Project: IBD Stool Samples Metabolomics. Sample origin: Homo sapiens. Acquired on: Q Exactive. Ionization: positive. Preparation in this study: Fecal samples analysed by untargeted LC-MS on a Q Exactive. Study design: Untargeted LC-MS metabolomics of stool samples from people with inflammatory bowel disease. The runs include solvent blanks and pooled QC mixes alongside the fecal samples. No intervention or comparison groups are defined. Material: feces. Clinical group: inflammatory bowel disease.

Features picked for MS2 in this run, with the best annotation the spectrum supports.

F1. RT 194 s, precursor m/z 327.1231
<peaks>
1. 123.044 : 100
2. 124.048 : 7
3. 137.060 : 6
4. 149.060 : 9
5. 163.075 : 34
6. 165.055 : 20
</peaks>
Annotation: Ion formula C19H19O5+; adduct and structure open. (p = 1.00)

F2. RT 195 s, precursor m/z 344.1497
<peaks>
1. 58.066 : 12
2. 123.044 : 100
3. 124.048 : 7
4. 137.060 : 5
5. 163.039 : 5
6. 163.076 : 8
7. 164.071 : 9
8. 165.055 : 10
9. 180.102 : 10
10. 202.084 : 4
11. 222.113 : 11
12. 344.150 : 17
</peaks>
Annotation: Ion formula C19H22NO5+; adduct and structure open. (p = 0.98)

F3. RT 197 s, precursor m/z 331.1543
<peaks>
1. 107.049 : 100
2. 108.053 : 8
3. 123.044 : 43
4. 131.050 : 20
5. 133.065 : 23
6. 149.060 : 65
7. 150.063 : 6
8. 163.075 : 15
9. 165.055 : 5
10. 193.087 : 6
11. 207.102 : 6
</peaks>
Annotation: Marker ions: 107.049 hydroxybenzyl. Neutral formula C19H22O5 ([M+H]+); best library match 3-Heptanone, 7-(3,4-dihydroxyphenyl)-5-hydroxy-1-(4-hydroxyphenyl)-, SMILES O=C(CCc1ccc(O)cc1)CC(O)CCc1ccc(O)c(O)c1.

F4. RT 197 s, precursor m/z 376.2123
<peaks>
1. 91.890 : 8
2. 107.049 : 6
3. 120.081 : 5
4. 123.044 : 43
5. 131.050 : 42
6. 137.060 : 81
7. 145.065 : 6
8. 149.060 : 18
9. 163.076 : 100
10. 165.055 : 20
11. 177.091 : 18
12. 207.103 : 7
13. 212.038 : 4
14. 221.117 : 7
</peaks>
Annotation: C21H30NO5+; most likely C21H26O5 as [M+NH4]+. No structure assigned. (p = 0.92)

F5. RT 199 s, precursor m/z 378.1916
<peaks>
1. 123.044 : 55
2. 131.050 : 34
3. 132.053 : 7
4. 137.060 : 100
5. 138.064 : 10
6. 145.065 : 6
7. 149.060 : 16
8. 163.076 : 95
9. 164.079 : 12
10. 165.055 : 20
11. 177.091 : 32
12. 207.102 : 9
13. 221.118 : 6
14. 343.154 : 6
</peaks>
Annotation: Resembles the [M+NH4]+ spectrum of 1,7-bis(3,4-dihydroxyphenyl)-6-hydroxyheptan-3-one (O=C(CCc1ccc(O)c(O)c1)CCC(O)Cc1ccc(O)c(O)c1, m/z 364.1755); the precursor differs by +CH2. Formula C20H24O6, [M+NH4]+. The formula is firmer than the structure.

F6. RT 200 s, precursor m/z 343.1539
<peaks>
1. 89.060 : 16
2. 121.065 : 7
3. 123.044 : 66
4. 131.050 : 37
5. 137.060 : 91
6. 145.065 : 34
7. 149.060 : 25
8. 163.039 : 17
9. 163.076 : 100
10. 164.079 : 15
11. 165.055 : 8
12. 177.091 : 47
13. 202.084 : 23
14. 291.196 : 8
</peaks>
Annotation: Main product ions: 177.091 C11H13O2+, 163.076 C10H11O2+, 137.060 C8H9O2+, 123.044 C7H7O2+. Ion formula C20H23O5+; adduct and structure open. (p = 0.99)

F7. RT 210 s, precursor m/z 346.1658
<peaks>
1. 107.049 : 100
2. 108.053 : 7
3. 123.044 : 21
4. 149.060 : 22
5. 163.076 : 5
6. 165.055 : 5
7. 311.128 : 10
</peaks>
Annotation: C19H24NO5+; most likely C19H20O5 as [M+NH4]+. No structure assigned. (p = 0.94)

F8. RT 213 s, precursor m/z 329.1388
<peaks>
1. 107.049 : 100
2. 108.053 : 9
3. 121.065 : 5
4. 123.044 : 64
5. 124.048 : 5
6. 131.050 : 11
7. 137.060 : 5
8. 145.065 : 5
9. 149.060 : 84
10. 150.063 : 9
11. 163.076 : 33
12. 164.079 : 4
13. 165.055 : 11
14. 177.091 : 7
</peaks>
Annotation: Ion formula C19H21O5+; adduct and structure open. (p = 1.00)

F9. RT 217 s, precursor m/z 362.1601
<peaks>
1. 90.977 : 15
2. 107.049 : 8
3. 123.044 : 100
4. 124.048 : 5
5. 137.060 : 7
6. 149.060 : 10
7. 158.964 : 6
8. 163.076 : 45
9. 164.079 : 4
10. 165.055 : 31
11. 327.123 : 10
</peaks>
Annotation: Assigned ions: 327.123 C19H19O5+, 165.055 C9H9O3+, 163.076 C10H11O2+, 149.060 C9H9O2+, 123.044 C7H7O2+, 107.049 C7H7O+. C19H24NO6+; most likely C19H20O6 as [M+NH4]+. No structure assigned. (p = 0.97).
Candidates for C19H20O6 [M+NH4]+, with the chance of each: 1,7-bis(3,4-dihydroxyphenyl)heptane-3,5-dione, O=C(CCc1ccc(O)c(O)c1)CC(=O)CCc1ccc(O)c(O)c1 0.28 | 1,7-bis(3,4-dihydroxyphenyl)-6-hydroxyhept-4-en-3-one, O=C(C=CC(O)Cc1ccc(O)c(O)c1)CCc1ccc(O)c(O)c1 0.13 | something else 0.59

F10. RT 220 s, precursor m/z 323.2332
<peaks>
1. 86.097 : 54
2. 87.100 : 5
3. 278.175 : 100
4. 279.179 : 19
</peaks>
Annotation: Best formula C18H30N2O3 as [M+H]+; not identified further.

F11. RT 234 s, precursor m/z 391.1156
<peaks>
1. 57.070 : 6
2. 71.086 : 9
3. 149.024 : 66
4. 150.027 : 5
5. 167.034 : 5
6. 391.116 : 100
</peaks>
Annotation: Main product ions: 149.024 C8H5O3+, 71.086 C5H11+, 57.070 C4H9+. C21H20NaO6+; most likely C21H20O6 as [M+Na]+. No structure assigned. (p = 0.91).
Candidates for C21H20O6 [M+Na]+, with the chance of each: curcumin, COc1cc(C=CC(=O)CC(=O)C=Cc2ccc(O)c(OC)c2)ccc1O 0.18 | something else 0.82

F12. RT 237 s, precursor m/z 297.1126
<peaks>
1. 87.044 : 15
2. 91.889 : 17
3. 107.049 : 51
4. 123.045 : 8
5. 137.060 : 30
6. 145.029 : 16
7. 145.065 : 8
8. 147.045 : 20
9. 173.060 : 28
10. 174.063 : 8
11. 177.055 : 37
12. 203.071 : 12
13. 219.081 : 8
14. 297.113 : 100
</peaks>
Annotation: C18H17O4+; most likely C18H16O4 as [M+H]+. No structure assigned. (p = 0.99).
Candidates for C18H16O4 [M+H]+, with the chance of each: COc1cc(C=CC(=O)C=Cc2ccc(O)cc2)ccc1O 0.45 | COc1cc(C=CC2CC(=O)c3ccccc3O2)ccc1O 0.15 | COc1cc(C=CC(=O)C=Cc2cccc(O)c2)ccc1O 0.05 | something else 0.35

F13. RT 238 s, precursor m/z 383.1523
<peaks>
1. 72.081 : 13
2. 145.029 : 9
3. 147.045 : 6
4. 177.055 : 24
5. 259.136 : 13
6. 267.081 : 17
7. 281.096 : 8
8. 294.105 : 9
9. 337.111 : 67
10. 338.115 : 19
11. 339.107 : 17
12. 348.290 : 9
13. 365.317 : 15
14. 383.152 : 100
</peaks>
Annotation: Main product ions: 337.111 C20H18ClN2O+, 294.105 C19H17ClN+, 147.045 C9H7O2+, 145.029 C9H5O2+, 72.081 C4H10N+. C22H24ClN2O2+; most likely C22H23ClN2O2 as [M+H]+. No structure assigned. (p = 0.97)

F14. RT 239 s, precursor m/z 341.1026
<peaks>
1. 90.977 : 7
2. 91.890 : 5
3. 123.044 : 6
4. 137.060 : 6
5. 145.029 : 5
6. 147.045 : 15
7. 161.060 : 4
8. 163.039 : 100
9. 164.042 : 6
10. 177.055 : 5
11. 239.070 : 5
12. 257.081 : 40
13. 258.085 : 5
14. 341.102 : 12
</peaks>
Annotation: C19H17O6+; most likely C19H16O6 as [M+H]+. No structure assigned. (p = 0.96).
Candidates for C19H16O6 [M+H]+, with the chance of each: tetrahydroxycurcumin, O=C(C=Cc1ccc(O)c(O)c1)CC(=O)C=Cc1ccc(O)c(O)c1 0.49 | O=C(C=Cc1cc(O)ccc1O)CC(=O)C=Cc1cccc(O)c1O 0.05 | O=C(C=Cc1ccc(O)c(O)c1)CC(=O)C=Cc1cc(O)ccc1O 0.04 | something else 0.42

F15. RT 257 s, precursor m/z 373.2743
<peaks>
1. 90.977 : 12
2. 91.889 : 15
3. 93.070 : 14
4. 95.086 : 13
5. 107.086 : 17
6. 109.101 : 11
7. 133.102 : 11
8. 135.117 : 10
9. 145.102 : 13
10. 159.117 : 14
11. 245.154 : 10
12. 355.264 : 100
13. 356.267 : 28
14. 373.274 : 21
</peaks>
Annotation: Fragments: 355.264 C24H35O2+, 107.086 C8H11+, 93.070 C7H9+. Ion formula C24H37O3+; adduct and structure open. Class: Steroids and steroid derivatives. (p = 1.00)

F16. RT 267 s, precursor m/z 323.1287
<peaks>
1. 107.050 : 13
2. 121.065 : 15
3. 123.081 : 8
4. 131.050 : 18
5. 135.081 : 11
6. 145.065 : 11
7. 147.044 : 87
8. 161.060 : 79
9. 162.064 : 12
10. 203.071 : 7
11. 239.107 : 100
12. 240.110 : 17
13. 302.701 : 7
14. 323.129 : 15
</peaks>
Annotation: C20H19O4+; most likely C20H18O4 as [M+H]+. No structure assigned. (p = 0.94).
Candidates for C20H18O4 [M+H]+, with the chance of each: COc1ccc(C=CC(=O)CC(=O)C=Cc2ccc(O)cc2)cc1 0.37 | Cc1cc(C=CC(=O)CC(=O)C=Cc2ccc(O)cc2)ccc1O 0.12 | COc1ccccc1C=CC(=O)CC(=O)C=Cc1ccc(O)cc1 0.04 | something else 0.47

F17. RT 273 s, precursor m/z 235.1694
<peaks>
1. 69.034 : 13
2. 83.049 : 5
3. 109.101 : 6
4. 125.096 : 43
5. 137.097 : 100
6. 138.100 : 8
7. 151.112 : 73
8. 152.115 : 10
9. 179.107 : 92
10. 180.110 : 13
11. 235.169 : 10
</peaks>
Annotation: Main product ions: 179.107 C11H15O2+, 137.097 C9H13O+. Ion formula C15H23O2+; adduct and structure open. (p = 1.00)

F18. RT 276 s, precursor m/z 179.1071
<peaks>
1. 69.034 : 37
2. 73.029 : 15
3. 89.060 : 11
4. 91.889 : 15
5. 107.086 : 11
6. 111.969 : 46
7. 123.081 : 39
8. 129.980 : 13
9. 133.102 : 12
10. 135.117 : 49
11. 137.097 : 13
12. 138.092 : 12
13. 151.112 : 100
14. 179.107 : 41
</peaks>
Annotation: Assigned ions: 151.112 C10H15O+, 135.117 C10H15+, 123.081 C8H11O+, 69.034 C4H5O+. Ion formula C11H15O2+; adduct and structure open. (p = 0.99)

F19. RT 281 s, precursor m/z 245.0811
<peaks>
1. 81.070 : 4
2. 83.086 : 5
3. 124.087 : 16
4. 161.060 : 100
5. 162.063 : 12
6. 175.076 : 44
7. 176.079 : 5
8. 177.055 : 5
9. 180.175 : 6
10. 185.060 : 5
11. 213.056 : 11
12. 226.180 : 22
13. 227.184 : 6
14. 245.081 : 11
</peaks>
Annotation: Formula only (level 4): C14H12O4, [M+H]+.

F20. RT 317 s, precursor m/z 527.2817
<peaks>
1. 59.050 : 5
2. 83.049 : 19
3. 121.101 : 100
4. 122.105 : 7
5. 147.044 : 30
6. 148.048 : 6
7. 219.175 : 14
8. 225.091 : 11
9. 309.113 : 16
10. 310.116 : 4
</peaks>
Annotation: C34H39O5+; most likely C34H38O5 as [M+H]+. No structure assigned. Class: Diarylheptanoids. (p = 0.95)

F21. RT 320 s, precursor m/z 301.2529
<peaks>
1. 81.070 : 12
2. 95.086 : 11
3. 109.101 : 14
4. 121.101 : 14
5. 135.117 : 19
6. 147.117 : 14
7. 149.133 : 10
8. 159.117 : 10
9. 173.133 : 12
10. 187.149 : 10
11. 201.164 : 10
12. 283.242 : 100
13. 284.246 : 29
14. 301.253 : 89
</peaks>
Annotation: Ion formula C21H33O+; adduct and structure open. (p = 1.00)
